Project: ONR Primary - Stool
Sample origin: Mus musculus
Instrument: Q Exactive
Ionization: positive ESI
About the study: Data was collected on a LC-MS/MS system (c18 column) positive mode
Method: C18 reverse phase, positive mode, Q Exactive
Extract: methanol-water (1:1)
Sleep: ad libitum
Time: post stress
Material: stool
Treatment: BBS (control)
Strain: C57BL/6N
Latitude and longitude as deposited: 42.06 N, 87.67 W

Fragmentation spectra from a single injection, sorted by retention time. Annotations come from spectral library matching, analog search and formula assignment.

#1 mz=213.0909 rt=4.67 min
81.0701:34
83.0858:39
88.0759:197
91.0543:77 C7H7+ (loss of C7H6O2)
93.0698:39
103.0541:37
107.0488:362 C7H7O+ (loss of C7H6O)
121.0288:52 C7H5O2+ (loss of C7H8)
131.9295:41
135.0441:999 C8H7O2+ (loss of C6H6)
143.0855:63 C11H11+ (loss of C3H2O2)
149.9407:87
154.0271:35
157.1015:225 C12H13+ (loss of C2O2)
165.0696:34
167.0858:77 C13H11+ (loss of CH2O2)
171.1163:61
213.0915:709 C14H13O2+ precursor
Call: Ion formula C14H13O2+; adduct and structure open.

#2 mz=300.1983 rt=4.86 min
67.0545:188 C5H7+
79.0543:303 C6H7+
81.0699:249 C6H9+
93.0699:482 C7H9+
95.0854:181 C7H11+
107.0854:364 C8H11+ (loss of C8H19NO2S)
121.1010:329 C9H13+ (loss of C7H17NO2S)
123.1167:75 C9H15+ (loss of C7H15NO2S)
125.0597:174 C7H9O2+ (loss of C9H21NS)
131.0853:78 C10H11+ (loss of C6H19NO2S)
139.0754:95 C8H11O2+ (loss of C8H19NS)
145.1016:77 C11H13+ (loss of C5H17NO2S)
163.0385:141
163.1481:999 C12H19+ (loss of C4H11NO2S)
187.1476:233 C14H19+ (loss of C2H11NO2S)
205.1589:159 C14H21O+ (loss of C2H9NOS)
273.0753:76
283.1723:341 C16H27O2S+ (loss of NH3)
Call: Ion formula C16H30NO2S+; adduct and structure open.

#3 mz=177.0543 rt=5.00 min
69.0701:51
79.0545:46 C6H7+ (loss of C4H2O3)
81.0698:83
93.0698:185 C7H9+ (loss of C3O3)
95.0852:281
100.9950:47
105.0694:50 C8H9+ (loss of C2O3)
107.0853:272
109.1013:63
119.0489:84 C8H7O+ (loss of C2H2O2)
121.1009:401
135.1166:72
145.0285:72 C9H5O2+ (loss of CH4O)
148.1194:43
149.0231:999 C8H5O3+ (loss of C2H4)
149.0597:50 C9H9O2+ (loss of CO)
159.1167:84
177.0531:120 C10H9O3+ precursor
Call: Ion formula C10H9O3+; adduct and structure open.
Chance of each structure for C10H10O4 [M+H-H2O]+: Monoethyl phthalate, CCOC(=O)c1ccccc1C(=O)O 19%; other 81%

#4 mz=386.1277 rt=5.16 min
77.9002:42
106.0652:70 C7H8N+
109.1009:63 C8H13+
156.0117:51 C6H6NO2S+
229.1083:579 C12H13N4O+ (loss of C6H7NO2S)
230.1156:347 C12H14N4O+•
231.1246:277 C12H15N4O+ (loss of C6H5NO2S)
293.0700:55 C12H13N4O3S+ (loss of C6H7N)
309.6786:44
311.0781:48
317.6618:46
320.1515:45 C18H18N5O+ (loss of H2O2S)
386.1277:999 C18H20N5O3S+ precursor
Call: Ion C18H20N5O3S+, likely [M+H]+ of C18H19N5O3S; structure open. Class: Benzene and substituted derivatives.
Chance of each structure for C18H19N5O3S [M+H]+: Nc1ccc(S(=O)(=O)Nc2nc3ccccc3nc2N2CCOCC2)cc1 11%; other 89%

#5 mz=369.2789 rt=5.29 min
81.0699:932 C6H9+
95.0855:351 C7H11+
105.0697:676 C8H9+
107.0858:280 C8H11+
109.1010:274 C8H13+
115.0750:382 C6H11O2+
119.0854:396 C9H11+
121.1011:333 C9H13+
133.1010:855 C10H13+
135.1167:355 C10H15+
145.1007:359 C11H13+
147.1169:683 C11H15+
159.1166:999 C12H15+
161.1322:897 C12H17+
173.1319:699 C13H17+ (loss of C12H20O2)
213.1647:648 C16H21+ (loss of C9H16O2)
227.1782:214 C17H23+ (loss of C8H14O2)
337.2520:225 C24H33O+ (loss of CH4O)
Call: Ion C25H37O2+, likely [M+H-2H2O]+ of C25H40O4; structure open. Class: Steroids and steroid derivatives.

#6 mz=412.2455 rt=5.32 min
57.0703:50 C4H9+
62.0607:245 C2H8NO+
69.0702:50 C5H9+
81.0701:82 C6H9+
83.0859:62 C6H11+
95.0857:118 C7H11+
103.1063:50
107.0852:75 C8H11+
109.1015:83 C8H13+
145.1008:58 C11H13+
157.1011:63 C12H13+
159.1174:61 C12H15+
173.1327:62 C13H17+
253.1950:59
271.2266:999 C16H31O3+ (loss of C2H8NO4P)
271.2524:74
356.9774:50
391.1862:61
Call: Fragments are those of a lysophosphatidylethanolamine. Mass fits LPE 13:0, C18H38NO7P, as [M+H]+. Branching and the place of the chain on the backbone are not determined.

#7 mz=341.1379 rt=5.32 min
107.0496:31 C7H7O+
147.0446:59 C9H7O2+ (loss of C11H14O3)
165.0181:999 C8H5O4+ (loss of C12H16O)
183.0286:799 C8H7O5+ (loss of C12H14)
191.0347:52 C10H7O4+ (loss of C10H14O)
285.0750:575 C16H13O5+ (loss of C4H8)
286.0807:37
322.2631:113
341.1375:394 C20H21O5+ precursor
Call: C20H20O5, [M+H]+: 8-Prenylnaringenin or an isomer (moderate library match). CC(C)=CCc1c(O)cc(O)c2c1OC(c1ccc(O)cc1)CC2=O. Compound class: Phenylpropanoids and polyketides / Flavonoids.

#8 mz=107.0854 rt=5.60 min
53.0389:58 C4H5+ (loss of C4H6)
65.0389:65 C5H5+ (loss of C3H6)
79.0544:514 C6H7+ (loss of C2H4)
80.0494:63
85.0070:346
91.0541:979 C7H7+ (loss of CH4)
94.0120:60
105.0699:381
107.0852:999 C8H11+ precursor
Call: Ion formula C8H11+; adduct and structure open. May be an in-source fragment.

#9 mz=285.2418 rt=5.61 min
56.9064:15
57.0339:103 C3H5O+
57.0703:362 C4H9+
67.0544:24 C5H7+
69.0704:58 C5H9+
71.0857:276 C5H11+
78.9012:17
81.0699:88 C6H9+
83.0856:27 C6H11+
85.1014:138 C6H13+
95.0856:193 C7H11+ (loss of C10H22O3)
109.1010:48 C8H13+ (loss of C9H20O3)
165.8632:19
194.0337:19
211.2042:41
229.2151:21 C14H29O2+ (loss of C3H4O)
232.9671:22
285.2419:999 C17H33O3+ precursor
Call: Ion formula C17H33O3+; adduct and structure open. Class: Glycerolipids.

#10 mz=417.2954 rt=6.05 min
60.0448:89 C2H6NO+
83.0856:33
97.1012:55 C7H13+
106.0498:335 C3H8NO3+
116.0342:136 C4H6NO3+
119.0856:300 C9H11+
120.0886:135
145.0607:999 C5H9N2O3+
237.2216:113 C16H29O+ (loss of C5H12N2O5)
266.2473:71 C17H32NO+ (loss of C4H9NO5)
284.2583:85 C17H34NO2+ (loss of C4H7NO4)
312.2518:116 C18H34NO3+ (loss of C3H7NO3)
381.2765:125
399.2858:175 C21H39N2O5+ (loss of H2O)
Call: Ion C21H41N2O6+, likely [M+H]+ of C21H40N2O6; structure open. Class: Carboxylic acids and derivatives.
Chance of each structure for C21H40N2O6 [M+H]+: CCCCCCCCCCCCCC(O)CC(=O)NCC(=O)NC(CO)C(=O)O (in silico) 21%; CC(C)CCCCCCCCCCC(O)CC(=O)NCC(=O)NC(CO)C(=O)O (in silico) 3%; other 76%

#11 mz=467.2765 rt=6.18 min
67.0544:73 C5H7+
69.0703:35
81.0698:107 C6H9+
83.0854:39
95.0854:108 C7H11+
98.9840:645 H4O4P+
104.1069:30
109.1011:75 C8H13+
155.0102:999 C3H8O5P+
173.0211:241 C3H10O6P+
229.0477:90 C6H14O7P+
Call: Ion formula C22H44O8P+; adduct and structure open. Class: Glycerophospholipids.

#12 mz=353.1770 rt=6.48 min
333.1516:363
335.1665:796 C20H20FN4+ (loss of H2O)
337.6855:62
353.1769:999 C20H22FN4O+ precursor
Call: Ion formula C20H22FN4O+; adduct and structure open.

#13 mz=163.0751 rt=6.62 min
72.9373:174
81.0699:70 C6H9+ (loss of C4H2O2)
90.9476:62
93.0698:60 C7H9+ (loss of C3H2O2)
100.0243:185
105.0334:999 C7H5O+ (loss of C3H6O)
107.0856:148 C8H11+ (loss of C2O2)
113.9636:509
118.0349:63
121.1010:67
131.9741:198
163.0752:216 C10H11O2+ precursor
Call: Ion formula C10H11O2+; adduct and structure open.
Chance of each structure: Benzoylacetone, CC(=O)CC(=O)c1ccccc1 as [M+H]+ 30%; Allyl benzoate, C=CCOC(=O)c1ccccc1 as [M+H]+ 6%; 2-hydroxypropyl benzoate, CC(O)COC(=O)c1ccccc1 as [M+H-H2O]+ 5%; 3-hydroxypropyl benzoate, O=C(OCCCO)c1ccccc1 as [M+H-H2O]+ 3%; other 56%

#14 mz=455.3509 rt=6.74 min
93.0698:216 C7H9+
95.0855:999 C7H11+
98.9839:215
107.0857:352 C8H11+
109.1008:339 C8H13+
119.0855:248 C9H11+
121.1006:248 C9H13+
133.1009:608 C10H13+
135.1164:356 C10H15+
147.1170:321 C11H15+
149.1327:210 C11H17+
155.0107:294
159.1165:241 C12H15+
173.1328:169 C13H17+
177.1640:178 C13H21+
213.1640:170 C16H21+
384.1493:170
390.0769:185
Call: Ion formula C30H47O3+; adduct and structure open. Class: Prenol lipids.
Chance of each structure for C30H46O3 [M+H]+: Betulonic acid, C=C(C)C1CCC2(C(=O)O)CCC3(C)C(CCC4C5(C)CCC(=O)C(C)(C)C5CCC43C)C12 27%; Abruslactone A, CC12CC(OC1=O)C1(C)CCC3(C)C(=CCC4C5(C)CCC(O)C(C)(C)C5CCC43C)C1C2 7%; 9(11)-Dehydroglycyrrhetic acid, CC1(C(=O)O)CCC2(C)CCC3(C)C(=CC=C4C5(C)CCC(O)C(C)(C)C5CCC43C)C2C1 6%; Anwuweizonic acid, CC(=CCCC(C)C1CCC2(C)C3=C(CCC12C)C1(C)CCC(=O)C(C)(C)C1CC3)C(=O)O 5%; 3alpha-hydroxyolean-11,13(18)-dien-28-oic acid, CC1(C)CCC2(C(=O)O)CCC3(C)C(=C2C1)C=CC1C2(C)CCC(O)C(C)(C)C2CCC13C 5%; other 50%

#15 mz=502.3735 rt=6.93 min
57.0703:160 C4H9+
71.0859:451 C5H11+
85.1012:264 C6H13+
87.0440:40 C4H7O2+
89.0596:999
93.0699:84 C7H9+
121.0647:515 C8H9O+
133.0858:619
147.0802:108 C10H11O+
165.0906:396 C10H13O2+
177.1122:141
209.1171:134 C12H17O3+
247.2053:192 C17H27O+
291.2298:204
359.2066:302 C18H31O7+ (loss of C9H21N)
429.8925:31
485.3490:116 C27H49O7+ (loss of NH3)
Call: Ion formula C27H52NO7+; adduct and structure open. Class: Benzene and substituted derivatives.

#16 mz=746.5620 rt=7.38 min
57.0703:186 C4H9+
71.0857:212 C5H11+
85.1013:167 C6H13+
87.0440:73 C4H7O2+
89.0596:999 C4H9O2+
133.0857:400 C6H13O3+
177.1118:70 C8H17O4+
313.8255:47
464.5157:40
Call: Ion C37H80NO13+, likely [M+NH4]+ of C37H76O13; structure open. Class: Organooxygen compounds.
Chance of each structure for C37H76O13 [M+NH4]+: CCCCCCCCCCCCCOCCOCCOCCOCCOCCOCCOCCOCCOCCOCCOCCOCCO 30%; CC(C)CCCCCCCCCCOCCOCCOCCOCCOCCOCCOCCOCCOCCOCCOCCOCCO 6%; other 64%

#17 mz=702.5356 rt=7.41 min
57.0703:239 C4H9+
71.0856:357 C5H11+
73.0650:80 C4H9O+
85.1012:106 C6H13+
87.0441:215 C4H7O2+
89.0597:999 C4H9O2+
111.1166:70 C8H15+
133.0858:449 C6H13O3+
177.1115:106 C8H17O4+
178.8423:47
386.4363:49
541.7023:54
Call: Ion C35H76NO12+, likely [M+NH4]+ of C35H72O12; structure open. Class: Organooxygen compounds.
Chance of each structure for C35H72O12 [M+NH4]+: CCCCCCCCCCCCCOCCOCCOCCOCCOCCOCCOCCOCCOCCOCCOCCO 30%; CC(C)CCCCCCCCCCOCCOCCOCCOCCOCCOCCOCCOCCOCCOCCOCCO 8%; other 62%

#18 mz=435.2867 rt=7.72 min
55.0546:38
57.0339:46 C3H5O+
67.0546:97 C5H7+
69.0702:82 C5H9+
81.0700:158 C6H9+
83.0856:93 C6H11+
95.0854:173 C7H11+
97.1012:57 C7H13+
109.1012:110 C8H13+
112.9998:987 CH6O4P+
121.1012:31
123.1168:48 C9H15+
169.0260:999 C4H10O5P+
187.0364:89 C4H12O6P+
Call: Ion C22H44O6P+, likely [M+H]+ of C22H43O6P; structure open.
Chance of each structure for C22H43O6P [M+H]+: CCCCCCCCC=CCCCCCCC=COCC(O)COP(=O)(O)OC (in silico) 15%; other 85%

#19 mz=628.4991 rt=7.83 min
57.0703:110 C4H9+
70.0417:41
71.0859:318 C5H11+
85.1013:239 C6H13+
87.0443:54 C4H7O2+
89.0597:999 C4H9O2+
133.0855:482 C6H13O3+
153.9491:47
Call: Ion C32H70NO10+, likely [M+NH4]+ of C32H66O10; structure open. Class: Organooxygen compounds.
Chance of each structure for C32H66O10 [M+NH4]+: CCCCCCCCCCCCCCOCCOCCOCCOCCOCCOCCOCCOCCOCCO 50%; other 50%

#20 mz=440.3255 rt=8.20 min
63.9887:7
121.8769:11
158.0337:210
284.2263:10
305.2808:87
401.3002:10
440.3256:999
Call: No annotation.
